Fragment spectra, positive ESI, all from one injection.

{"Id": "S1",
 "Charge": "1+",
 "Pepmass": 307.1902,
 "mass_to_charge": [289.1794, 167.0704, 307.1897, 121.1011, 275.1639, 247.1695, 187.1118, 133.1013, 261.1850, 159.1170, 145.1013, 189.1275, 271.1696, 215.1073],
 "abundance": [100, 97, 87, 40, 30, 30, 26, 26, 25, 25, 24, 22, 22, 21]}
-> Ion formula C18H27O4+; adduct and structure open. Estimated probability 1.00. Elutes at 9.6 min.

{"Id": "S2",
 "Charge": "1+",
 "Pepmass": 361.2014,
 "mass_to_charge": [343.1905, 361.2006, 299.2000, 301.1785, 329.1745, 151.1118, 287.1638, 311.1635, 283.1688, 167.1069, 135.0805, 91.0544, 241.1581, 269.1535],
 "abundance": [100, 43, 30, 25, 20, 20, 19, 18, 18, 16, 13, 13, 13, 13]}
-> Main product ions: 343.1905 C21H27O4+, 329.1745 C20H25O4+, 311.1635 C20H23O3+, 299.2000 C20H27O2+, 287.1638 C18H23O3+, 151.1118 C10H15O+. Ion formula C21H29O5+; adduct and structure open. Estimated probability 1.00. Elutes at 9.6 min.

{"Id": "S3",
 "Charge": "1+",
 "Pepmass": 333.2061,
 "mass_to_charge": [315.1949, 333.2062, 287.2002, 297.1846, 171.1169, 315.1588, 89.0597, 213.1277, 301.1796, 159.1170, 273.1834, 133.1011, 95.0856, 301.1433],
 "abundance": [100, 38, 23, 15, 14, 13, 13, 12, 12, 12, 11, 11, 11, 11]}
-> Likely formula C20H28O4 ([M+H]+, ion C20H29O4+). Estimated probability 0.83. Elutes at 9.7 min.

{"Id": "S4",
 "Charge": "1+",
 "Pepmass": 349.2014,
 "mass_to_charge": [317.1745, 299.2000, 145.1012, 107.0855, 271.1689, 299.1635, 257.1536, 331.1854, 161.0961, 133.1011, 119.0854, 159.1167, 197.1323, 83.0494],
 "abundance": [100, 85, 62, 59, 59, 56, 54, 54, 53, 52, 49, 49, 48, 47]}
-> Fragments: 317.1745 C19H25O4+, 271.1689 C18H23O2+, 145.1012 C11H13+, 107.0855 C8H11+. Ion formula C20H29O5+; adduct and structure open. Estimated probability 1.00. Elutes at 9.7 min.

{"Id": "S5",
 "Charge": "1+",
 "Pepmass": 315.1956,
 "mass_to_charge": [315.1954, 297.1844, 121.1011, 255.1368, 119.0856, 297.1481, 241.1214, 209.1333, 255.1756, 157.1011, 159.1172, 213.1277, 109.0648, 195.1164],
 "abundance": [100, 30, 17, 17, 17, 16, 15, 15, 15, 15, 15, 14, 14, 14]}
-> Fragments: 297.1844 C20H25O2+, 121.1011 C9H13+. Ion formula C20H27O3+; adduct and structure open. Estimated probability 1.00. Elutes at 9.7 min.

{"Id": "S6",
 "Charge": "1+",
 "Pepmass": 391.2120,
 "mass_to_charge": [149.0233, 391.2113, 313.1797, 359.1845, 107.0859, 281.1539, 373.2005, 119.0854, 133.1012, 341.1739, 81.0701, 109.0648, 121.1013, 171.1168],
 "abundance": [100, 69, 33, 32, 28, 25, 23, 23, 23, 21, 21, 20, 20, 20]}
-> Fragments: 359.1845 C21H27O5+, 313.1797 C20H25O3+, 149.0233 C8H5O3+. Ion formula C22H31O6+; adduct and structure open. Estimated probability 0.99. Elutes at 9.7 min.

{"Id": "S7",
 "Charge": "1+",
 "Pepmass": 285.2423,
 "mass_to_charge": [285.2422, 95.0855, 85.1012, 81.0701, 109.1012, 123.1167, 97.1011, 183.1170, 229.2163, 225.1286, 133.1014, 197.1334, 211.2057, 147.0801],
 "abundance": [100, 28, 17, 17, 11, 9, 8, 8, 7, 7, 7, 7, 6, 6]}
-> Assigned ions: 109.1012 C8H13+, 95.0855 C7H11+, 85.1012 C6H13+, 81.0701 C6H9+. Ion formula C17H33O3+; adduct and structure open. Estimated probability 1.00. Elutes at 9.7 min.

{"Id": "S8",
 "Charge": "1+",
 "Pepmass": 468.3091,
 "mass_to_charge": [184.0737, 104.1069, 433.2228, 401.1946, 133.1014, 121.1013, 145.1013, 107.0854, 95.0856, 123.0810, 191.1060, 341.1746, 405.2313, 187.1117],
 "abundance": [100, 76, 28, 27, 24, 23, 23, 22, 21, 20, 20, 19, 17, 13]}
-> Assigned ions: 184.0737 C5H15NO4P+, 145.1013 C11H13+, 133.1014 C10H13+, 121.1013 C9H13+, 107.0854 C8H11+, 104.1069 C5H14NO+. LPC 14:0, C22H46NO7P, [M+H]+; lysophosphatidylcholine by its class-specific fragments. Elutes at 9.7 min.

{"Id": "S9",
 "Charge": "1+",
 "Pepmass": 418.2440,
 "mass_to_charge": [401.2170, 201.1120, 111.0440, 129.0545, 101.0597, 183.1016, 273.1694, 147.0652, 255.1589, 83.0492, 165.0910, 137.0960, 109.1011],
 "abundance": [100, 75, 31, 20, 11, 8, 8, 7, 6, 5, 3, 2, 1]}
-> Fragment formulas: 401.2170 C20H33O8+, 201.1120 C10H17O4+. Ion formula C20H36NO8+; adduct and structure open. Likely class: Carboxylic acids and derivatives. Estimated probability 1.00. Elutes at 9.7 min.

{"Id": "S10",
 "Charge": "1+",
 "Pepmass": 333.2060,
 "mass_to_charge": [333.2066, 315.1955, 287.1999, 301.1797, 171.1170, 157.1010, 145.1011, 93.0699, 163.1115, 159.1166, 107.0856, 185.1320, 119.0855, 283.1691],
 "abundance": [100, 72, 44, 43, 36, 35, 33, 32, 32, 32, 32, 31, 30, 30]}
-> Fragment formulas: 315.1955 C20H27O3+, 301.1797 C19H25O3+, 287.1999 C19H27O2+, 171.1170 C13H15+, 157.1010 C12H13+, 145.1011 C11H13+. Ion formula C20H29O4+; adduct and structure open. Estimated probability 1.00. Elutes at 9.8 min.

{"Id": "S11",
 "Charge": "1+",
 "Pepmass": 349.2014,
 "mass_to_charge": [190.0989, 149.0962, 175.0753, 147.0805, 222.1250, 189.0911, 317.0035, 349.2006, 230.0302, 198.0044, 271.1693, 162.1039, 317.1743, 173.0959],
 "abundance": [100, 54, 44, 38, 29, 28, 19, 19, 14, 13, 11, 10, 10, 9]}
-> Assigned ions: 175.0753 C11H11O2+, 149.0962 C10H13O+, 147.0805 C10H11O+. Ion formula C20H29O5+; adduct and structure open. Estimated probability 0.99. Elutes at 9.8 min.

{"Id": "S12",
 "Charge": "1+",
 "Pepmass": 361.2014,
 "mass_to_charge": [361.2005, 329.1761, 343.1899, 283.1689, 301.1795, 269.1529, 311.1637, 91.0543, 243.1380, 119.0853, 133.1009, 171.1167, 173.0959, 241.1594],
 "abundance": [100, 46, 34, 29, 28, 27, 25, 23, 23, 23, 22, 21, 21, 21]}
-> Assigned ions: 343.1899 C21H27O4+, 329.1761 C20H25O4+, 311.1637 C20H23O3+, 301.1795 C19H25O3+, 283.1689 C19H23O2+, 269.1529 C18H21O2+. Ion formula C21H29O5+; adduct and structure open. Estimated probability 1.00. Elutes at 9.8 min.

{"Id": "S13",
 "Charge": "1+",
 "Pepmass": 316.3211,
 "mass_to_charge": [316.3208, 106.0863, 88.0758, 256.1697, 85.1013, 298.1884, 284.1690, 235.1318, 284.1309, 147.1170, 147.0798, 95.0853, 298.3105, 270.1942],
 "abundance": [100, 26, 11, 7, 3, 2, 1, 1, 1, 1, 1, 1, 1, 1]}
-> Ion formula C19H42NO2+; adduct and structure open. Estimated probability 1.00. Elutes at 9.8 min.

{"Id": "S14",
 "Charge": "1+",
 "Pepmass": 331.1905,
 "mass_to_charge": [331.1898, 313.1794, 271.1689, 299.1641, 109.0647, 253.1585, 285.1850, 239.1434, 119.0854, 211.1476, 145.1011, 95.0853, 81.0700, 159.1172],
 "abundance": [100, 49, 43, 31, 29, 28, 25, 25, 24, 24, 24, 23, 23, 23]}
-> Fragment formulas: 313.1794 C20H25O3+, 299.1641 C19H23O3+, 271.1689 C18H23O2+. Ion formula C20H27O4+; adduct and structure open. Estimated probability 1.00. Elutes at 9.8 min.

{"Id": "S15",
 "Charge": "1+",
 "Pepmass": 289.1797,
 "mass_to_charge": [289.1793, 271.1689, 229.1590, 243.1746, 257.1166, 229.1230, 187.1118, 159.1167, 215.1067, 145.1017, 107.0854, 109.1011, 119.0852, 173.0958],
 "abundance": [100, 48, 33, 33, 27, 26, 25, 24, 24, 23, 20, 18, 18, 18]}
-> Fragment formulas: 271.1689 C18H23O2+, 243.1746 C17H23O+, 229.1590 C16H21O+. Ion formula C18H25O3+; adduct and structure open. Estimated probability 0.99. Elutes at 9.8 min.

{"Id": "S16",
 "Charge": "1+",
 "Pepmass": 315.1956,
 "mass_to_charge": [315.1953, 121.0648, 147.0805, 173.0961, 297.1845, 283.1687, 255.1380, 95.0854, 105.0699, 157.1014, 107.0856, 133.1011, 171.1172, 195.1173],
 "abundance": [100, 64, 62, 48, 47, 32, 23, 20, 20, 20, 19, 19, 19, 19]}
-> Assigned ions: 173.0961 C12H13O+, 147.0805 C10H11O+, 121.0648 C8H9O+. Ion formula C20H27O3+; adduct and structure open. Estimated probability 1.00. Elutes at 9.8 min.

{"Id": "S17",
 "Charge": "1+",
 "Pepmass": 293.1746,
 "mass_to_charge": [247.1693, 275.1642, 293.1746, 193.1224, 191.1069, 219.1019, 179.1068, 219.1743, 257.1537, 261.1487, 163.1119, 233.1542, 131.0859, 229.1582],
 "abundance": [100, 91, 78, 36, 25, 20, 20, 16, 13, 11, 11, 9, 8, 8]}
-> Main product ions: 275.1642 C17H23O3+, 247.1693 C16H23O2+, 191.1069 C12H15O2+, 179.1068 C11H15O2+. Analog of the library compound (CC(C(=O)O)=C1CCC2(C)CCC(=O)C(C)C2C1=O); mass difference +28.0313, +C2H4. 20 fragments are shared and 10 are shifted. So [M+H]+ of C17H24O4. The formula is firmer than the structure. Elutes at 9.8 min.

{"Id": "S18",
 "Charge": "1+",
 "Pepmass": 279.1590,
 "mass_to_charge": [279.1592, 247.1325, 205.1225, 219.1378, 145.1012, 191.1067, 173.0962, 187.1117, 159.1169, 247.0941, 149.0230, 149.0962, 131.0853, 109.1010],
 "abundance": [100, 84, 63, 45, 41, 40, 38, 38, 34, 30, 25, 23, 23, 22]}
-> Ion formula C16H23O4+; adduct and structure open. Estimated probability 0.99. Elutes at 9.8 min.

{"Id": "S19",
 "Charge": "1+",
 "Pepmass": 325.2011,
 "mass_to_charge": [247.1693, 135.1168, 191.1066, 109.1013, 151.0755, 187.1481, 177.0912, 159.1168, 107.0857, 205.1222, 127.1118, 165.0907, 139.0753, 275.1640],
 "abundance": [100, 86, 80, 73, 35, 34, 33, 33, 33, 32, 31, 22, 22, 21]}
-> Main product ions: 247.1693 C16H23O2+, 135.1168 C10H15+. Ion formula C18H29O5+; adduct and structure open. Estimated probability 0.99. Elutes at 9.9 min.

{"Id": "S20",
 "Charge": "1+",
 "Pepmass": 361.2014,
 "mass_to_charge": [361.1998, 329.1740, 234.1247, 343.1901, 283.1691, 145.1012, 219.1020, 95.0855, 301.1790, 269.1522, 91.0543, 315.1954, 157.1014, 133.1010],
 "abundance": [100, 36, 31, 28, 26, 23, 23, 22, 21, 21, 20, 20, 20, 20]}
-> Ion formula C21H29O5+; adduct and structure open. Estimated probability 1.00. Elutes at 9.9 min.

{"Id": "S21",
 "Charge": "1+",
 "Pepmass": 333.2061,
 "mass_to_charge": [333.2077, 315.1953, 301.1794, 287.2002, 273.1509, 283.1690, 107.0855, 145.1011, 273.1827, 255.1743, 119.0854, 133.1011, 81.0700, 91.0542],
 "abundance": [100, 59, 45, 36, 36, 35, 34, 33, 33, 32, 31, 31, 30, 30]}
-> Main product ions: 315.1953 C20H27O3+, 301.1794 C19H25O3+, 287.2002 C19H27O2+, 283.1690 C19H23O2+, 145.1011 C11H13+, 107.0855 C8H11+. Ion formula C20H29O4+; adduct and structure open. Estimated probability 1.00. Elutes at 10.0 min.

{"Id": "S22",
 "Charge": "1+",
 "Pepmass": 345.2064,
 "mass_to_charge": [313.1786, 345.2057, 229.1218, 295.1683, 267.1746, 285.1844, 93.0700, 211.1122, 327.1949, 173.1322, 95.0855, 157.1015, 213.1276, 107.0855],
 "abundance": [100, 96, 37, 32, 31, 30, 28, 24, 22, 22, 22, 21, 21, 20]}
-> Fragments: 313.1786 C20H25O3+, 229.1218 C15H17O2+. Ion formula C21H29O4+; adduct and structure open. Estimated probability 1.00. Elutes at 10.1 min.

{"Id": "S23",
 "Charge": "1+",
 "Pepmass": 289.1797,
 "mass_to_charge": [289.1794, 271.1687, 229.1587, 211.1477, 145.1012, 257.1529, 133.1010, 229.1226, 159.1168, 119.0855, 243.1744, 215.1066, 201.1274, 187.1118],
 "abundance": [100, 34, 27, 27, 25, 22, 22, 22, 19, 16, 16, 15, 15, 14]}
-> Peaks explained: 271.1687 C18H23O2+, 229.1587 C16H21O+, 211.1477 C16H19+, 145.1012 C11H13+. Ion formula C18H25O3+; adduct and structure open. Estimated probability 1.00. Elutes at 10.1 min.

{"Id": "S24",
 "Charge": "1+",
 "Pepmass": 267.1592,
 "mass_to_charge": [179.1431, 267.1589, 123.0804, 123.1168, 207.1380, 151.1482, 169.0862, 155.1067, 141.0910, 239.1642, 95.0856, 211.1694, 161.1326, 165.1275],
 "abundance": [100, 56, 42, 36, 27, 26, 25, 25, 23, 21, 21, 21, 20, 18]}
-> Main product ions: 179.1431 C12H19O+, 123.1168 C9H15+, 123.0804 C8H11O+. Ion formula C15H23O4+; adduct and structure open. Estimated probability 1.00. Elutes at 10.1 min.

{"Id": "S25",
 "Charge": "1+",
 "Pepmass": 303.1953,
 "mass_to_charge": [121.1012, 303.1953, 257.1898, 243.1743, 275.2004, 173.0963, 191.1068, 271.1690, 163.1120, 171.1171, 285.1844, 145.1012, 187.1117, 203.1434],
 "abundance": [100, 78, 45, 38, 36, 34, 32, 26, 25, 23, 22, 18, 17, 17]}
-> Fragment formulas: 257.1898 C18H25O+, 243.1743 C17H23O+, 121.1012 C9H13+. Ion formula C19H27O3+; adduct and structure open. Estimated probability 0.99. Elutes at 10.2 min.

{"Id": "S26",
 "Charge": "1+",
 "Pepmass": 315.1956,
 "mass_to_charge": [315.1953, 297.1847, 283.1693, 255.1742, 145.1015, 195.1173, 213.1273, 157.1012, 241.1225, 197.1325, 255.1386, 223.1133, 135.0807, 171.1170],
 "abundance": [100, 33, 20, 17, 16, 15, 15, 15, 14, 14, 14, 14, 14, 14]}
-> Fragment formulas: 297.1847 C20H25O2+, 283.1693 C19H23O2+. Ion formula C20H27O3+; adduct and structure open. Estimated probability 1.00. Elutes at 10.2 min.

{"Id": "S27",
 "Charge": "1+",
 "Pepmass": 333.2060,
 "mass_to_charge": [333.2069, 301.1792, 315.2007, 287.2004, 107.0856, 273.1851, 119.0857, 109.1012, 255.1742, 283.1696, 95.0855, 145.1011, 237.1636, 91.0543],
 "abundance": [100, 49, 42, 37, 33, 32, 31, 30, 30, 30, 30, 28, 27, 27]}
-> Fragments: 301.1792 C19H25O3+, 287.2004 C19H27O2+, 273.1851 C18H25O2+, 119.0857 C9H11+, 109.1012 C8H13+, 107.0856 C8H11+. Ion formula C20H29O4+; adduct and structure open. Estimated probability 1.00. Elutes at 10.2 min.

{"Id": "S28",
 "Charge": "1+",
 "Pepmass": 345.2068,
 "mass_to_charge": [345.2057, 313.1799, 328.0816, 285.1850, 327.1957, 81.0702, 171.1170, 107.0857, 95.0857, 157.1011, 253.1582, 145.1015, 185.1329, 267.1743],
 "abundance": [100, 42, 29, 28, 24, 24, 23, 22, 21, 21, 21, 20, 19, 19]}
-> Assigned ions: 327.1957 C21H27O3+, 313.1799 C20H25O3+, 285.1850 C19H25O2+, 81.0702 C6H9+. Ion formula C21H29O4+; adduct and structure open. Estimated probability 1.00. Elutes at 10.2 min.

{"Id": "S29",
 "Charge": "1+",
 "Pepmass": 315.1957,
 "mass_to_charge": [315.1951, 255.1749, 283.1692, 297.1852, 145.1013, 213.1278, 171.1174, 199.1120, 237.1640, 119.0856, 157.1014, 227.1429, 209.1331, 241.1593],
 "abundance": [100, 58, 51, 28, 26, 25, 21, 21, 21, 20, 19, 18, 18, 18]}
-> Fragments: 297.1852 C20H25O2+, 283.1692 C19H23O2+, 255.1749 C18H23O+, 213.1278 C15H17O+, 171.1174 C13H15+, 145.1013 C11H13+. Ion formula C20H27O3+; adduct and structure open. Estimated probability 0.99. Elutes at 10.3 min.

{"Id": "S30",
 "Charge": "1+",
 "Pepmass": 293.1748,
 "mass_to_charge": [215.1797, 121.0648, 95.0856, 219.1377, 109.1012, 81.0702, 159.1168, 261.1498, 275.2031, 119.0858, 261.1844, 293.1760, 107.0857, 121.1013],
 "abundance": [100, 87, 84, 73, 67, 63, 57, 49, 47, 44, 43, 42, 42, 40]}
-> Fragments: 219.1377 C14H19O2+, 215.1797 C16H23+, 121.0648 C8H9O+, 109.1012 C8H13+, 95.0856 C7H11+, 81.0702 C6H9+. Ion formula C17H25O4+; adduct and structure open. Estimated probability 1.00. Elutes at 10.3 min.

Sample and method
Source given for the study: environmental samples
Acquired on: Q Exactive
Extract: solid phase extraction (PPL), methanol
Method: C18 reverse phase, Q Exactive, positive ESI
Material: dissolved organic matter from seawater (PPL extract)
Data set: Lab ETNP 2017 and 2018
MassIVE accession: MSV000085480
